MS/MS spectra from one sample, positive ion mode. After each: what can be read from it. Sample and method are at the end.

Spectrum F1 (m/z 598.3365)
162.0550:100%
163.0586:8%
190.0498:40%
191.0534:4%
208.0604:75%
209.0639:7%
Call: Unassigned. tR 4.7 min.

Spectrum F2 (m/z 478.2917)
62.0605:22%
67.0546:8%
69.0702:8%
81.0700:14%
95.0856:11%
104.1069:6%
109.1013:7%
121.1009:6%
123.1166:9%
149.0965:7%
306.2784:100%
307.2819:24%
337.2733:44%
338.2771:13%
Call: LPE 18:2, C23H44NO7P, [M+H]+; lysophosphatidylethanolamine by its class-specific fragments. tR 5.0 min.
Annotated peaks: 337.2733 = C21H37O3+ | 306.2784 = C20H36NO+ | 149.0965 = C10H13O+ | 123.1166 = C9H15+ | 121.1009 = C9H13+ | 109.1013 = C8H13+ | 95.0856 = C7H11+ | 81.0700 = C6H9+ | 69.0702 = C5H9+ | 67.0546 = C5H7+ | 62.0605 = C2H8NO+

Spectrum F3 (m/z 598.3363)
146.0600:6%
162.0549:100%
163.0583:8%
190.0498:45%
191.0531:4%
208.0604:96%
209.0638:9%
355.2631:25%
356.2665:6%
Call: Unassigned. tR 4.8 min.

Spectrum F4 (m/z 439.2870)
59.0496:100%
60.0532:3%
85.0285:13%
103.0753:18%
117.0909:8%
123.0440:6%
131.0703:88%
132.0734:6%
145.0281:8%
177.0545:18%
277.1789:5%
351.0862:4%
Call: Ion C21H43O9+, likely [M+H]+ of C21H42O9; structure open. (p = 0.86). tR 3.7 min.
Ranked candidates for C21H42O9 [M+H]+: CC(O)COC(C)COC(C)COC(C)COC(C)COC(C)COC(C)C(=O)O (in silico): 0.15 | CC(O)COC(C)COC(C)COC(C)COC(C)COC(C)COCCC(=O)O: 0.09 | none of these: 0.76
Annotated peaks: 177.0545 = C10H9O3+ | 145.0281 = C9H5O2+ | 131.0703 = C6H11O3+ | 123.0440 = C7H7O2+ | 117.0909 = C6H13O2+ | 103.0753 = C5H11O2+ | 85.0285 = C4H5O2+ | 59.0496 = C3H7O+

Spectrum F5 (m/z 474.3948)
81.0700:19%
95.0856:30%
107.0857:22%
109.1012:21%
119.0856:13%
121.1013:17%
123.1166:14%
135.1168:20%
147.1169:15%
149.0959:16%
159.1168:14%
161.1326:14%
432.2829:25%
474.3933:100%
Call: Composition C30H52NO3+; not identified further. (p = 1.00). tR 4.1 min.
Annotated peaks: 474.3933 = C30H52NO3+ precursor | 161.1326 = C12H17+ | 159.1168 = C12H15+ | 149.0959 = C10H13O+ | 147.1169 = C11H15+ | 135.1168 = C10H15+ | 123.1166 = C9H15+ | 121.1013 = C9H13+ | 119.0856 = C9H11+ | 109.1012 = C8H13+ | 107.0857 = C8H11+ | 95.0856 = C7H11+ | 81.0700 = C6H9+

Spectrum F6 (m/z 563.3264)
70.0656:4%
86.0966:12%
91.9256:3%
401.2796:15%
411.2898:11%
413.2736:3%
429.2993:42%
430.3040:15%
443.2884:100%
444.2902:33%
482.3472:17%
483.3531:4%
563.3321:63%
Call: Not annotated. tR 3.8 min.

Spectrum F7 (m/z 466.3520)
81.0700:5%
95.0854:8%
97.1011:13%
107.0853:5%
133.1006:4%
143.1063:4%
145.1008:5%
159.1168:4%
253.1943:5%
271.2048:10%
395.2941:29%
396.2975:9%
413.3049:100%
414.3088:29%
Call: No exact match. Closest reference: ChenoDeoxyCholic acid, CC(CCC(=O)O)C1CCC2C3C(O)CC4CC(O)CCC4(C)C3CCC12C ([M+NH4]+ 410.3265), shifted by +56.0262 (+C3H4O). 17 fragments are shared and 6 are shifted. Likely C27H44O5, observed as [M+NH4]+. The formula is firmer than the structure. tR 4.4 min.
Annotated peaks: 413.3049 = C27H41O3+ | 395.2941 = C27H39O2+ | 159.1168 = C12H15+ | 145.1008 = C11H13+ | 133.1006 = C10H13+ | 107.0853 = C8H11+ | 95.0854 = C7H11+ | 81.0700 = C6H9+

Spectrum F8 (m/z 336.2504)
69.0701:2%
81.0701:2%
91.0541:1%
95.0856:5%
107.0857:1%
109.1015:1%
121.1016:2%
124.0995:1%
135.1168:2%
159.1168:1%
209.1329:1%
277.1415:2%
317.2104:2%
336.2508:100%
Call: Composition C18H35NNaO3+; not identified further. This ion alone may not settle the call. (p = 0.97). tR 4.1 min.
Annotated peaks: 336.2508 = C18H35NNaO3+ precursor | 159.1168 = C12H15+ | 135.1168 = C10H15+ | 121.1016 = C9H13+ | 109.1015 = C8H13+ | 107.0857 = C8H11+ | 95.0856 = C7H11+ | 91.0541 = C7H7+ | 81.0701 = C6H9+ | 69.0701 = C5H9+

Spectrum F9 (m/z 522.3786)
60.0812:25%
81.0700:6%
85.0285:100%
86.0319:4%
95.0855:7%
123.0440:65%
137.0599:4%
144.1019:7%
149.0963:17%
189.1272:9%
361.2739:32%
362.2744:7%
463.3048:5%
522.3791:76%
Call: Ion C30H52NO6+, likely [M+H]+ of C30H51NO6; structure open. (p = 0.95). tR 4.9 min.
Ranked candidates for C30H51NO6 [M+H]+: C[N+](C)(C)CC(CC(=O)[O-])OC(=O)CCCCCCCCCCCCCCCCc1cc(O)cc(O)c1 (in silico): 0.18 | CC(CCCCCCCCCCCCCCc1cc(O)cc(O)c1)C(=O)OC(CC(=O)[O-])C[N+](C)(C)C (in silico): 0.03 | none of these: 0.79
Annotated peaks: 522.3791 = C30H52NO6+ precursor | 463.3048 = C27H43O6+ | 361.2739 = C23H37O3+ | 189.1272 = C13H17O+ | 149.0963 = C10H13O+ | 144.1019 = C7H14NO2+ | 137.0599 = C8H9O2+ | 123.0440 = C7H7O2+ | 95.0855 = C7H11+ | 85.0285 = C4H5O2+ | 81.0700 = C6H9+ | 60.0812 = C3H10N+

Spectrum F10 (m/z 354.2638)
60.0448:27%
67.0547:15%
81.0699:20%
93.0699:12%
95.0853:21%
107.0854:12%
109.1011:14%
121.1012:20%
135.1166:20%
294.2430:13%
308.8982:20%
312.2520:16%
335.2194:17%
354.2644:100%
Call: Composition C20H36NO4+; not identified further. (p = 1.00). tR 4.9 min.
Annotated peaks: 354.2644 = C20H36NO4+ precursor | 312.2520 = C18H34NO3+ | 294.2430 = C18H32NO2+ | 135.1166 = C10H15+ | 121.1012 = C9H13+ | 109.1011 = C8H13+ | 107.0854 = C8H11+ | 95.0853 = C7H11+ | 93.0699 = C7H9+ | 81.0699 = C6H9+ | 67.0547 = C5H7+ | 60.0448 = C2H6NO+

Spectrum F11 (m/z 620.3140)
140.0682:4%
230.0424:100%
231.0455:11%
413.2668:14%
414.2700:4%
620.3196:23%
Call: Unassigned. tR 4.8 min.

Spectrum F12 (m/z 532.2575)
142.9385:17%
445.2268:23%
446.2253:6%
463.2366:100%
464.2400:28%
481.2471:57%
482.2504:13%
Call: No confident match or formula. tR 4.2 min.

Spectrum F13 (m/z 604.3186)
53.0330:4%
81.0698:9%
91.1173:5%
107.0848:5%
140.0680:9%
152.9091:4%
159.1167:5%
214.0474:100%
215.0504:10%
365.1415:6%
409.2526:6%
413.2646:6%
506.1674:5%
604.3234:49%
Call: No confident match or formula. tR 4.8 min.

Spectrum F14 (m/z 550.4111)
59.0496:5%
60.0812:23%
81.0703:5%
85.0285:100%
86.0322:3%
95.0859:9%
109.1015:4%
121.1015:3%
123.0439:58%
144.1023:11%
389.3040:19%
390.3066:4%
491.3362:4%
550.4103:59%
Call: Ion C32H56NO6+, likely [M+H]+ of C32H55NO6; structure open. Likely class: Fatty Acyls. (p = 0.96). tR 5.1 min.
Ranked candidates for C32H55NO6 [M+H]+: C[N+](C)(C)CC(CC(=O)[O-])OC(=O)CCCCCCCCCCCCCCCCCCc1cc(O)cc(O)c1 (in silico): 0.23 | none of these: 0.77
Annotated peaks: 550.4103 = C32H56NO6+ precursor | 491.3362 = C29H47O6+ | 389.3040 = C25H41O3+ | 144.1023 = C7H14NO2+ | 123.0439 = C7H7O2+ | 109.1015 = C8H13+ | 95.0859 = C7H11+ | 85.0285 = C4H5O2+ | 81.0703 = C6H9+ | 60.0812 = C3H10N+ | 59.0496 = C3H7O+

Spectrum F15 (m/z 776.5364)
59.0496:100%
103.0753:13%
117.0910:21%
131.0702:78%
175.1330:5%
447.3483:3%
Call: No confident match or formula. tR 4.8 min.

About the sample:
Sample origin: Mus musculus
Instrument: Q Exactive
Preparation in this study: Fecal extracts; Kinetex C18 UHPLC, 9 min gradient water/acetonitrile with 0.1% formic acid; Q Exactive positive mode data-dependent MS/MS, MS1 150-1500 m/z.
Strain: C57BL/6N
Material: feces
Method: C18 UHPLC, Q Exactive, positive mode
Project: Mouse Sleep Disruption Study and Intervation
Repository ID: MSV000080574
